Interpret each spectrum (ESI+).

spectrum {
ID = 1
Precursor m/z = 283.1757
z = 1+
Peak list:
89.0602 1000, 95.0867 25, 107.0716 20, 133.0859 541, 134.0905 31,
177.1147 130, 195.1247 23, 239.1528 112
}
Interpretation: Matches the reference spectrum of Hexaethylene glycol. Formula C12H26O7, ion [M+H]+, structure OCCOCCOCCOCCOCCOCCO. Eluted at 1.6 min.
Peak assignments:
  133.0859 = C6H13O3+ (piece *CCOCCOCCO)
  89.0602 = C4H9O2+ (piece *CCOCCO)

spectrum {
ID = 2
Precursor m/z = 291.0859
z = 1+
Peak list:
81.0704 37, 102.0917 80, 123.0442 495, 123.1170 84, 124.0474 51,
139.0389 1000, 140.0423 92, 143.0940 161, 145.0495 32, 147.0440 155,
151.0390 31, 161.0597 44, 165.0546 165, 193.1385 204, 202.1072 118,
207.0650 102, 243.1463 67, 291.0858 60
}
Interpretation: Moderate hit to epicatechin, Oc1cc(O)c2c(c1)OC(c1ccc(O)c(O)c1)C(O)C2; C15H14O6 as [M+H]+. The formula is firmer than the structure. Could also be 3`,4,4`,5,7-Pentahydroxyflavan (Oc1cc(O)c2c(c1)OC(c1ccc(O)c(O)c1)CC2O). Eluted at 1.8 min.
Peak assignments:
  291.0858 = C15H15O6+ (precursor)
  207.0650 = C11H11O4+
  165.0546 = C9H9O3+
  161.0597 = C10H9O2+
  151.0390 = C8H7O3+
  147.0440 = C9H7O2+
  139.0389 = C7H7O3+
  123.0442 = C7H7O2+

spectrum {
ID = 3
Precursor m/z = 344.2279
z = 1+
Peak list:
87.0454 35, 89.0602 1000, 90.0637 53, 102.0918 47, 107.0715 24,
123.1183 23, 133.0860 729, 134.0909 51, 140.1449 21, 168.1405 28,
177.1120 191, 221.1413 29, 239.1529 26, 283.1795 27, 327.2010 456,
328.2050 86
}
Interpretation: C14H30O8, seen as [M+NH4]+; assigned to heptaethylene glycol, OCCOCCOCCOCCOCCOCCOCCO. Estimated probability 0.96. Eluted at 1.8 min.
Peak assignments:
  327.2010 = C14H31O8+
  177.1120 = C8H17O4+ (piece *CCOCCOCCOCCO)
  133.0860 = C6H13O3+ (piece *CCOCCOCCO)
  89.0602 = C4H9O2+ (piece *CCOCCO)
Candidates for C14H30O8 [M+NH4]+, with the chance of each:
  heptaethylene glycol, OCCOCCOCCOCCOCCOCCOCCO: 0.96
  something else: 0.04

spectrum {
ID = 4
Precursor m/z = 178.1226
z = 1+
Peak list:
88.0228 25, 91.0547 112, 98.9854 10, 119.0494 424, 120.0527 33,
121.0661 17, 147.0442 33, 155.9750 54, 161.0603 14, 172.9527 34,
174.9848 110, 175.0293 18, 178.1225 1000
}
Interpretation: Ion formula C11H16NO+; adduct and structure open. Estimated probability 1.00. Eluted at 1.7 min.
Peak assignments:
  178.1225 = C11H16NO+ (precursor)
  119.0494 = C8H7O+
  91.0547 = C7H7+

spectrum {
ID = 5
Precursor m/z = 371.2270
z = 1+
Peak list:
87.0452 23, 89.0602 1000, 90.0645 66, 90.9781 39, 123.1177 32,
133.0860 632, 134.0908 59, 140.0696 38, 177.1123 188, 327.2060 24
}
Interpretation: C16H34O9, seen as [M+H]+; assigned to Octaethylene glycol, OCCOCCOCCOCCOCCOCCOCCOCCO. Estimated probability 0.91. Eluted at 2.0 min.
Peak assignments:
  177.1123 = C8H17O4+ (piece *CCOCCOCCOCCO)
  133.0860 = C6H13O3+ (piece *CCOCCOCCO)
  89.0602 = C4H9O2+ (piece *CCOCCO)
Candidates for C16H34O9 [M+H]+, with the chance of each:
  Octaethylene glycol, OCCOCCOCCOCCOCCOCCOCCOCCO: 0.91
  something else: 0.09

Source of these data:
Organism or sample type: Homo sapiens
MS platform: Q Exactive
Preparation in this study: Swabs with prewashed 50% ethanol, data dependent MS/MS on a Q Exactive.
Extract: 50% ethanol swab
Material: skin or object surface swab
Title: MS Group 4 Person 4.1 through 4.4
